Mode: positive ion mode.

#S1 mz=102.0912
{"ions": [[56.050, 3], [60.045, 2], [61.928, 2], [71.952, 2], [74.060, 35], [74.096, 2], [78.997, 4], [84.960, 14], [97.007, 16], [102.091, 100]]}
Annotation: Composition C5H12NO+; not identified further. Estimated probability 0.96. It comes off at 13 s.
Peak formulas, by exact mass: 56.050 = C3H6N+ | 60.045 = C2H6NO+ | 74.060 = C3H8NO+ | 74.096 = C4H12N+ | 102.091 = C5H12NO+ precursor

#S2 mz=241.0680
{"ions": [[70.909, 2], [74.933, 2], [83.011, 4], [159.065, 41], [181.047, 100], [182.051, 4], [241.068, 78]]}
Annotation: Best structure, with high confidence: triacetin, CC(=O)OCC(COC(C)=O)OC(C)=O (C9H14O6, [M+Na]+). Likely class: Glycerolipids. Estimated probability 0.91. It comes off at 42 s.
Candidates for C9H14O6 [M+Na]+, with the chance of each: triacetin, CC(=O)OCC(COC(C)=O)OC(C)=O: 91% | none of these: 9%
Peak formulas, by exact mass: 159.065 = C7H11O4+ | 181.047 = C7H10NaO4+ | 241.068 = C9H14NaO6+ precursor

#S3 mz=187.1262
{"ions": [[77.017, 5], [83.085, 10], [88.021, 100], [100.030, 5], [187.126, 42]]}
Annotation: Ion C9H19N2S+, likely [M+H]+ of C9H18N2S; structure open. Estimated probability 0.90. It comes off at 52 s.
Peak formulas, by exact mass: 83.085 = C6H11+ | 88.021 = C3H6NS+ | 187.126 = C9H19N2S+ precursor

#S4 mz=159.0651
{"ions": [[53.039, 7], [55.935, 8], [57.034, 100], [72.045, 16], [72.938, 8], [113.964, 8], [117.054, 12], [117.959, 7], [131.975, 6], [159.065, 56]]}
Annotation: Composition C7H11O4+; not identified further. May be an in-source fragment. Estimated probability 1.00. It comes off at 54 s.
Peak formulas, by exact mass: 53.039 = C4H5+ | 57.034 = C3H5O+ | 117.054 = C5H9O3+ | 159.065 = C7H11O4+ precursor

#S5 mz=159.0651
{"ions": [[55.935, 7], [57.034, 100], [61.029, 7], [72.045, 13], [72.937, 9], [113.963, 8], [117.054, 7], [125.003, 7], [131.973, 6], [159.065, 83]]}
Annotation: Composition C7H11O4+; not identified further. May be an in-source fragment. Estimated probability 1.00. It comes off at 74 s.
Peak formulas, by exact mass: 57.034 = C3H5O+ | 61.029 = C2H5O2+ | 117.054 = C5H9O3+ | 159.065 = C7H11O4+ precursor

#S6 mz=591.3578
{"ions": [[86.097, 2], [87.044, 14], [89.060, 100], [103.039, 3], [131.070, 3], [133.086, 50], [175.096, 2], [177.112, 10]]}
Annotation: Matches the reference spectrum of HO-PEG13-OH. Formula C26H54O14, ion [M+H]+, structure C(COCCOCCO)OCCOCCOCCOCCOCCOCCOCCOCCOCCOCCO. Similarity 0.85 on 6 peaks. It comes off at 120 s.
Peak formulas, by exact mass: 87.044 = C4H7O2+ | 89.060 = C4H9O2+ from *CCOCCO | 131.070 = C6H11O3+ | 133.086 = C6H13O3+ from *CCOCCOCCO | 175.096 = C8H15O4+ | 177.112 = C8H17O4+ from *CCOCCOCCOCCO

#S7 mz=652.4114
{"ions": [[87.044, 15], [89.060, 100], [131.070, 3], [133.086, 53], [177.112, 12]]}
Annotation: Level 3: C28H58O15 | [M+NH4]+ | HO-PEG14-OH or isomer | OCCOCCOCCOCCOCCOCCOCCOCCOCCOCCOCCOCCOCCOCCO. It comes off at 121 s.
Peak formulas, by exact mass: 87.044 = C4H7O2+ | 89.060 = C4H9O2+ | 131.070 = C6H11O3+ | 133.086 = C6H13O3+ | 177.112 = C8H17O4+

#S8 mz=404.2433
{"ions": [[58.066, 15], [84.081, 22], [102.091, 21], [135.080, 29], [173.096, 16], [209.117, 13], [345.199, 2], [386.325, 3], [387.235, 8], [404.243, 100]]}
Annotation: Ion C23H34NO5+, likely [M+H]+ of C23H33NO5; structure open. Estimated probability 0.95. It comes off at 125 s.
Candidates for C23H33NO5 [M+H]+, with the chance of each: CN(C)CC(O)COc1ccc(C(C)(C)c2ccc(OCC(O)CO)cc2)cc1 (in silico): 10% | CCNCC(O)COc1ccc(C(C)(C)c2ccc(OCC(O)CO)cc2)cc1 (in silico): 9% | none of these: 81%
Peak formulas, by exact mass: 58.066 = C3H8N+ | 84.081 = C5H10N+ | 102.091 = C5H12NO+ | 135.080 = C9H11O+ | 173.096 = C12H13O+ | 209.117 = C12H17O3+ | 404.243 = C23H34NO5+ precursor

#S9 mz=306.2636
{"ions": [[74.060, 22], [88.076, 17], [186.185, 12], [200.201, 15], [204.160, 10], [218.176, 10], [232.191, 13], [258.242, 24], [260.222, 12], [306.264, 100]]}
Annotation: Composition C16H36NO4+; not identified further. Estimated probability 0.97. It comes off at 125 s.
Peak formulas, by exact mass: 74.060 = C3H8NO+ | 88.076 = C4H10NO+ | 186.185 = C11H24NO+ | 200.201 = C12H26NO+ | 204.160 = C10H22NO3+ | 218.176 = C11H24NO3+ | 232.191 = C12H26NO3+ | 258.242 = C15H32NO2+ | 260.222 = C14H30NO3+ | 306.264 = C16H36NO4+ precursor

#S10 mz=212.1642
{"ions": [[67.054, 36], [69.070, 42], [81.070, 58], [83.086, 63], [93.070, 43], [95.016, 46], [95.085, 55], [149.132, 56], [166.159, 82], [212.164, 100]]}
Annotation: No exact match. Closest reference: Dodecanedioic acid, O=C(O)CCCCCCCCCCC(=O)O ([M+H-H2O]+ 213.1485), shifted by -0.9840 (+HN -O). That gives C12H22NO2+. Treat the relationship as a lead only. It comes off at 129 s.
Peak formulas, by exact mass: 67.054 = C5H7+ | 69.070 = C5H9+ | 81.070 = C6H9+ | 83.086 = C6H11+ | 93.070 = C7H9+ | 95.085 = C7H11+ | 149.132 = C11H17+ | 166.159 = C11H20N+ | 212.164 = C12H22NO2+ precursor

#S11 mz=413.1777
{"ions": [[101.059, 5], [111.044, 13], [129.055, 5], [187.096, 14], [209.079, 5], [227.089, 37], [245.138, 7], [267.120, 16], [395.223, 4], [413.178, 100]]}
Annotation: Ion C18H30NaO9+, likely [M+Na]+ of C18H30O9; structure open. Estimated probability 0.96. It comes off at 129 s.
Peak formulas, by exact mass: 101.059 = C5H9O2+ | 111.044 = C6H7O2+ | 129.055 = C6H9O3+ | 187.096 = C9H15O4+ | 209.079 = C9H14NaO4+ | 227.089 = C9H16NaO5+ | 245.138 = C12H21O5+ | 267.120 = C12H20NaO5+ | 413.178 = C18H30NaO9+ precursor

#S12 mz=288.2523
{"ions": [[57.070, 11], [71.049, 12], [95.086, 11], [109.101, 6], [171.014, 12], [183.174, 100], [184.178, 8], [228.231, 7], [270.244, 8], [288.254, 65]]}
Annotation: Composition C16H34NO3+; not identified further. Estimated probability 1.00. It comes off at 130 s.
Peak formulas, by exact mass: 57.070 = C4H9+ | 71.049 = C4H7O+ | 95.086 = C7H11+ | 109.101 = C8H13+ | 183.174 = C12H23O+ | 228.231 = C14H30NO+ | 288.254 = C16H34NO3+ precursor

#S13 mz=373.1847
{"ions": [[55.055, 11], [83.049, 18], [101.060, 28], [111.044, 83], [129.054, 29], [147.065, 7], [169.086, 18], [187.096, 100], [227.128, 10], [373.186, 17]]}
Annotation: Composition C18H29O8+; not identified further. Estimated probability 0.96. It comes off at 130 s.
Peak formulas, by exact mass: 55.055 = C4H7+ | 83.049 = C5H7O+ | 101.060 = C5H9O2+ | 111.044 = C6H7O2+ | 129.054 = C6H9O3+ | 147.065 = C6H11O4+ | 169.086 = C9H13O3+ | 187.096 = C9H15O4+ | 227.128 = C12H19O4+ | 373.186 = C18H29O8+ precursor

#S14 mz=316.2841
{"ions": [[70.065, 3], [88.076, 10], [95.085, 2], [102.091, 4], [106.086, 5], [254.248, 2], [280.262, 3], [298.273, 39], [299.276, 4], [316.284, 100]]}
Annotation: Composition C18H38NO3+; not identified further. Estimated probability 0.99. It comes off at 132 s.
Peak formulas, by exact mass: 95.085 = C7H11+ | 254.248 = C16H32NO+ | 280.262 = C18H34NO+ | 298.273 = C18H36NO2+ | 316.284 = C18H38NO3+ precursor

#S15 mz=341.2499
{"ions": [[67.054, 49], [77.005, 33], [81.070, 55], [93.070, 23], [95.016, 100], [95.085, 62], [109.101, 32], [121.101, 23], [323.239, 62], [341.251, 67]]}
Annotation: Precursor ion composition C20H37O2S+; no structure assigned. It comes off at 132 s.
Peak formulas, by exact mass: 67.054 = C5H7+ | 77.005 = C2H5OS+ | 81.070 = C6H9+ | 93.070 = C7H9+ | 95.016 = C2H7O2S+ | 95.085 = C7H11+ | 109.101 = C8H13+ | 121.101 = C9H13+ | 323.239 = C20H35OS+ | 341.251 = C20H37O2S+ precursor

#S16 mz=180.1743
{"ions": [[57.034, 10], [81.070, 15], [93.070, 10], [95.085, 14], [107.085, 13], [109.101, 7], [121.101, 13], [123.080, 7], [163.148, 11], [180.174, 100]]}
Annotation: Composition C12H22N+; not identified further. May be an in-source fragment. Estimated probability 1.00. It comes off at 133 s.
Peak formulas, by exact mass: 81.070 = C6H9+ | 93.070 = C7H9+ | 95.085 = C7H11+ | 107.085 = C8H11+ | 109.101 = C8H13+ | 121.101 = C9H13+ | 163.148 = C12H19+ | 180.174 = C12H22N+ precursor

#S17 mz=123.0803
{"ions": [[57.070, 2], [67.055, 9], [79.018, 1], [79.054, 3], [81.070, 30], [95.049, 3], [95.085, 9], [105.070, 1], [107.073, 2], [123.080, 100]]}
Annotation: Composition C8H11O+; not identified further. Estimated probability 1.00. It comes off at 134 s.
Peak formulas, by exact mass: 57.070 = C4H9+ | 67.055 = C5H7+ | 79.018 = C5H3O+ | 79.054 = C6H7+ | 81.070 = C6H9+ | 95.049 = C6H7O+ | 95.085 = C7H11+ | 105.070 = C8H9+ | 123.080 = C8H11O+ precursor

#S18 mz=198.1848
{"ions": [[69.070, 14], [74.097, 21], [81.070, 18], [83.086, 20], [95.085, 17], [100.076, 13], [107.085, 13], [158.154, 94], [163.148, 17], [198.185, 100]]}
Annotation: Composition C12H24NO+; not identified further. Estimated probability 1.00. It comes off at 134 s.
Peak formulas, by exact mass: 69.070 = C5H9+ | 81.070 = C6H9+ | 83.086 = C6H11+ | 95.085 = C7H11+ | 107.085 = C8H11+ | 158.154 = C9H20NO+ | 163.148 = C12H19+ | 198.185 = C12H24NO+ precursor

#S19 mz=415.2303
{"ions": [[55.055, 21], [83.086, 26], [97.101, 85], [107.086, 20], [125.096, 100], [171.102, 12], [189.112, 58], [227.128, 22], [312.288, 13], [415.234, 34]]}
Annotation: Composition C21H35O8+; not identified further. Estimated probability 0.94. It comes off at 135 s.
Peak formulas, by exact mass: 55.055 = C4H7+ | 83.086 = C6H11+ | 97.101 = C7H13+ | 107.086 = C8H11+ | 125.096 = C8H13O+ | 171.102 = C9H15O3+ | 189.112 = C9H17O4+ | 227.128 = C12H19O4+ | 415.234 = C21H35O8+ precursor

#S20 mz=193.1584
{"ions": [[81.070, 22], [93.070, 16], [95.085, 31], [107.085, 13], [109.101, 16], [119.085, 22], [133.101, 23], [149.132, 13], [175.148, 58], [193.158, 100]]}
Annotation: Level 3: related to the [M+H-2H2O]+ ion of 12-Hydroxy lauric acid, O=C(O)CCCCCCCCCCCO, with +C (+12.0000 Da). That gives C13H21O+. It comes off at 137 s.
Peak formulas, by exact mass: 81.070 = C6H9+ | 93.070 = C7H9+ | 95.085 = C7H11+ | 107.085 = C8H11+ | 109.101 = C8H13+ | 119.085 = C9H11+ | 133.101 = C10H13+ | 149.132 = C11H17+ | 175.148 = C13H19+ | 193.158 = C13H21O+ precursor

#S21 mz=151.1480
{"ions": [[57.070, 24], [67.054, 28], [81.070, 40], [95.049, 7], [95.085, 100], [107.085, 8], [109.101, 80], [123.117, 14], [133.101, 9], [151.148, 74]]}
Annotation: Composition C11H19+; not identified further. Estimated probability 1.00. It comes off at 137 s.
Peak formulas, by exact mass: 57.070 = C4H9+ | 67.054 = C5H7+ | 81.070 = C6H9+ | 95.085 = C7H11+ | 107.085 = C8H11+ | 109.101 = C8H13+ | 123.117 = C9H15+ | 151.148 = C11H19+ precursor

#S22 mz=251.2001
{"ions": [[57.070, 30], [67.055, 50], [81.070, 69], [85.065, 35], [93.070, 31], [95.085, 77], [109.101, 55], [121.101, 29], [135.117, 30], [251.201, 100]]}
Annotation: Composition C16H27O2+; not identified further. Estimated probability 1.00. It comes off at 139 s.
Peak formulas, by exact mass: 57.070 = C4H9+ | 67.055 = C5H7+ | 81.070 = C6H9+ | 85.065 = C5H9O+ | 93.070 = C7H9+ | 95.085 = C7H11+ | 109.101 = C8H13+ | 121.101 = C9H13+ | 135.117 = C10H15+ | 251.201 = C16H27O2+ precursor

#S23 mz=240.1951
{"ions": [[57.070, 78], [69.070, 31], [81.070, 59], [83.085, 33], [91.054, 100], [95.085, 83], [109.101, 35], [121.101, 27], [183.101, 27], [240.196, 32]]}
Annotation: Ion C14H26NO2+, likely [M+NH4]+ of C14H22O2; structure open. Estimated probability 0.90. It comes off at 139 s.
Peak formulas, by exact mass: 57.070 = C4H9+ | 69.070 = C5H9+ | 81.070 = C6H9+ | 83.085 = C6H11+ | 91.054 = C7H7+ | 95.085 = C7H11+ | 109.101 = C8H13+ | 121.101 = C9H13+ | 240.196 = C14H26NO2+ precursor

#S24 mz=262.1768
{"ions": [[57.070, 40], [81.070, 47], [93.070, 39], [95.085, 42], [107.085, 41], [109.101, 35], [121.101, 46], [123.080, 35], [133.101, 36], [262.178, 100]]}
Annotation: Composition C14H25NNaO2+; not identified further. Another ion of the same compound would help confirm this. Estimated probability 0.94. It comes off at 140 s.
Peak formulas, by exact mass: 57.070 = C4H9+ | 81.070 = C6H9+ | 93.070 = C7H9+ | 95.085 = C7H11+ | 107.085 = C8H11+ | 109.101 = C8H13+ | 121.101 = C9H13+ | 123.080 = C8H11O+ | 133.101 = C10H13+ | 262.178 = C14H25NNaO2+ precursor

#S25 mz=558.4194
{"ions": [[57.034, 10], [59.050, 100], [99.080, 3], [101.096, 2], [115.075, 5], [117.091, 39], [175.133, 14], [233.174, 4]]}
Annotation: Best structure, with high confidence: PPG (9), CC(O)COC(C)COC(C)COC(C)COC(C)COC(C)COC(C)COC(C)COC(C)CO (C27H56O10, [M+NH4]+). Likely class: Organooxygen compounds. Estimated probability 0.97. It comes off at 140 s.
Candidates for C27H56O10 [M+NH4]+, with the chance of each: PPG (9), CC(O)COC(C)COC(C)COC(C)COC(C)COC(C)COC(C)COC(C)COC(C)CO: 97% | none of these: 3%
Peak formulas, by exact mass: 57.034 = C3H5O+ | 59.050 = C3H7O+ | 115.075 = C6H11O2+ | 117.091 = C6H13O2+ | 175.133 = C9H19O3+ | 233.174 = C12H25O4+

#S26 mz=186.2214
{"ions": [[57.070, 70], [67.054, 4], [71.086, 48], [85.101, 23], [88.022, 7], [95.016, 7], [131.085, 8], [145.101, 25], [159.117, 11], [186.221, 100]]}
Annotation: Composition C12H28N+; not identified further. Likely class: Organonitrogen compounds. Estimated probability 1.00. It comes off at 141 s.
Peak formulas, by exact mass: 57.070 = C4H9+ | 71.086 = C5H11+ | 85.101 = C6H13+ | 186.221 = C12H28N+ precursor

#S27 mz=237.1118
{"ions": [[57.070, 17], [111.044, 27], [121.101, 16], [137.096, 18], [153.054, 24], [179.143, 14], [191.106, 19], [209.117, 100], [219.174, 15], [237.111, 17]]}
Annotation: Composition C13H17O4+; not identified further. Estimated probability 0.99. It comes off at 143 s.
Peak formulas, by exact mass: 57.070 = C4H9+ | 111.044 = C6H7O2+ | 121.101 = C9H13+ | 137.096 = C9H13O+ | 153.054 = C8H9O3+ | 191.106 = C12H15O2+ | 209.117 = C12H17O3+ | 237.111 = C13H17O4+ precursor

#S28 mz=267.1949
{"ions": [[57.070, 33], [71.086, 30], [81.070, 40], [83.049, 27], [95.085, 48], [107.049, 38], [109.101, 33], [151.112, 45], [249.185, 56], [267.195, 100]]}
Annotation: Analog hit: FA 18:3;O | [M+H]+ | delta -28.0313 | -C2H4. Likely C16H26O3, observed as [M+H]+. Probably C2H4 fewer (chain two carbons shorter); the site is not known. The formula is firmer than the structure. It comes off at 143 s.
Peak formulas, by exact mass: 57.070 = C4H9+ | 71.086 = C5H11+ | 81.070 = C6H9+ | 83.049 = C5H7O+ | 95.085 = C7H11+ | 107.049 = C7H7O+ | 109.101 = C8H13+ | 151.112 = C10H15O+ | 249.185 = C16H25O2+ | 267.195 = C16H27O3+ precursor

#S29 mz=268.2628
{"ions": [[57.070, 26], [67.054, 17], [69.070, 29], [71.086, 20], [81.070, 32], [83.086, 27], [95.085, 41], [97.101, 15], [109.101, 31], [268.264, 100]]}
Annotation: Composition C17H34NO+; not identified further. Estimated probability 0.99. It comes off at 146 s.
Peak formulas, by exact mass: 57.070 = C4H9+ | 67.054 = C5H7+ | 69.070 = C5H9+ | 71.086 = C5H11+ | 81.070 = C6H9+ | 83.086 = C6H11+ | 95.085 = C7H11+ | 97.101 = C7H13+ | 109.101 = C8H13+ | 268.264 = C17H34NO+ precursor

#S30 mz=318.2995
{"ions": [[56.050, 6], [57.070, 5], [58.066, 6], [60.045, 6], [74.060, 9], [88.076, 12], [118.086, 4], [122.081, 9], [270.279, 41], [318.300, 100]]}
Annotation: Composition C18H40NO3+; not identified further. Likely class: Organonitrogen compounds. Estimated probability 0.98. It comes off at 148 s.
Peak formulas, by exact mass: 56.050 = C3H6N+ | 57.070 = C4H9+ | 58.066 = C3H8N+ | 60.045 = C2H6NO+ | 74.060 = C3H8NO+ | 88.076 = C4H10NO+ | 118.086 = C5H12NO2+ | 122.081 = C4H12NO3+ | 270.279 = C17H36NO+ | 318.300 = C18H40NO3+ precursor

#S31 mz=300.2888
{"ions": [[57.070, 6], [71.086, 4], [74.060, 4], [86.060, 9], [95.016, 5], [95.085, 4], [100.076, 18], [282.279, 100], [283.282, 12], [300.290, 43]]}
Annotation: Level 3: C18H37NO2 | [M+H]+ | SPB 18:1;O2 or isomer. It comes off at 152 s.
Peak formulas, by exact mass: 57.070 = C4H9+ | 71.086 = C5H11+ | 95.085 = C7H11+ | 282.279 = C18H36NO+ | 300.290 = C18H38NO2+ precursor

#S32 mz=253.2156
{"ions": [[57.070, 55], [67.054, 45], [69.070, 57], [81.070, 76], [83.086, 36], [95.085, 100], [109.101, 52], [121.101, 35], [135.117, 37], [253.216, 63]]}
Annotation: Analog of FA 18:1; mass difference -30.0470, -C2H6. So [M+H]+ of C16H28O2. It comes off at 152 s.
Peak formulas, by exact mass: 57.070 = C4H9+ | 67.054 = C5H7+ | 69.070 = C5H9+ | 81.070 = C6H9+ | 83.086 = C6H11+ | 95.085 = C7H11+ | 109.101 = C8H13+ | 121.101 = C9H13+ | 135.117 = C10H15+ | 253.216 = C16H29O2+ precursor

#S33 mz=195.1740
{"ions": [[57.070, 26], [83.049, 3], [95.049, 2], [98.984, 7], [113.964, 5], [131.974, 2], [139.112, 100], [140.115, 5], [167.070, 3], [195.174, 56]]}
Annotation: Ion C13H23O+, likely [M+H]+ of C13H22O; structure open. Estimated probability 0.95. It comes off at 152 s.
Peak formulas, by exact mass: 57.070 = C4H9+ | 139.112 = C9H15O+ | 195.174 = C13H23O+ precursor

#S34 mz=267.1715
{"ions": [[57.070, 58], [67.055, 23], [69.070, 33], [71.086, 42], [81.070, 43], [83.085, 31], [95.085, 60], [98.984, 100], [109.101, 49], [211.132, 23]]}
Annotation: Ion C12H28O4P+, likely [M+H]+ of C12H27O4P; structure open. Likely class: Organic phosphoric acids and derivatives. Estimated probability 0.91. It comes off at 153 s.
Candidates for C12H27O4P [M+H]+, with the chance of each: Dodecyl dihydrogen phosphate, CCCCCCCCCCCCOP(=O)(O)O: 22% | none of these: 78%
Peak formulas, by exact mass: 57.070 = C4H9+ | 67.055 = C5H7+ | 69.070 = C5H9+ | 71.086 = C5H11+ | 81.070 = C6H9+ | 83.085 = C6H11+ | 95.085 = C7H11+ | 98.984 = H4O4P+ | 109.101 = C8H13+

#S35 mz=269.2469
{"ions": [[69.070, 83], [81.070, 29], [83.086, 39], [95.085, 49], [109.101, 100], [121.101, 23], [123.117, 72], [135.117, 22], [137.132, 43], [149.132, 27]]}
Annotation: Level 3: related to FA 18:1, with -CH2 (-14.0157 Da). Likely C17H32O2, observed as [M+H]+. Likely change: one CH2 fewer (demethylated form or lower homolog). The link is tentative. It comes off at 156 s.
Peak formulas, by exact mass: 69.070 = C5H9+ | 81.070 = C6H9+ | 83.086 = C6H11+ | 95.085 = C7H11+ | 109.101 = C8H13+ | 121.101 = C9H13+ | 123.117 = C9H15+ | 135.117 = C10H15+ | 137.132 = C10H17+

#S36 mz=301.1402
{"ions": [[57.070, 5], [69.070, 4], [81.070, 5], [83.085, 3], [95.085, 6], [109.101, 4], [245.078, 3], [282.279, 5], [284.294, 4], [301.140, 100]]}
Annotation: Ion C16H22NaO4+, likely [M+Na]+ of C16H22O4; structure open. Estimated probability 0.94. It comes off at 156 s.
Peak formulas, by exact mass: 57.070 = C4H9+ | 69.070 = C5H9+ | 81.070 = C6H9+ | 83.085 = C6H11+ | 95.085 = C7H11+ | 109.101 = C8H13+ | 245.078 = C12H14NaO4+ | 301.140 = C16H22NaO4+ precursor

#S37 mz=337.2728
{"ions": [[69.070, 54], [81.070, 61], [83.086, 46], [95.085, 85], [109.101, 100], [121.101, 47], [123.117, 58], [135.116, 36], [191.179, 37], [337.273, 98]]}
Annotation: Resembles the [M+H]+ spectrum of FA 18:2 (m/z 281.2475); the precursor differs by +C3H4O. Formula C21H36O3, [M+H]+. The formula is firmer than the structure. It comes off at 158 s.
Peak formulas, by exact mass: 69.070 = C5H9+ | 81.070 = C6H9+ | 83.086 = C6H11+ | 95.085 = C7H11+ | 109.101 = C8H13+ | 121.101 = C9H13+ | 123.117 = C9H15+ | 135.116 = C10H15+ | 337.273 = C21H37O3+ precursor

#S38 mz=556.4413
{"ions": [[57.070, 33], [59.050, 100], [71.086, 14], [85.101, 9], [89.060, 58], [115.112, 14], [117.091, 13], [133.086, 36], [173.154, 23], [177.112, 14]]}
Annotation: Ion C28H62NO9+, likely [M+NH4]+ of C28H58O9; structure open. Likely class: Organooxygen compounds. Estimated probability 0.96. It comes off at 158 s.
Candidates for C28H58O9 [M+NH4]+, with the chance of each: CCCCOCC(C)OCC(C)OCC(C)OCC(C)OCC(C)OCC(C)OCC(C)OCC(C)O: 49% | CCCCOC(C)COC(C)COC(C)COC(C)COC(C)COC(C)COC(C)COC(C)CO: 8% | none of these: 43%
Peak formulas, by exact mass: 57.070 = C4H9+ | 59.050 = C3H7O+ | 71.086 = C5H11+ | 85.101 = C6H13+ | 89.060 = C4H9O2+ | 115.112 = C7H15O+ | 117.091 = C6H13O2+ | 133.086 = C6H13O3+ | 173.154 = C10H21O2+ | 177.112 = C8H17O4+

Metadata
MS platform: Q Exactive
Sample: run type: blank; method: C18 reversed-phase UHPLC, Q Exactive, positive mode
Title: SEED - Rat Cecum
Accession: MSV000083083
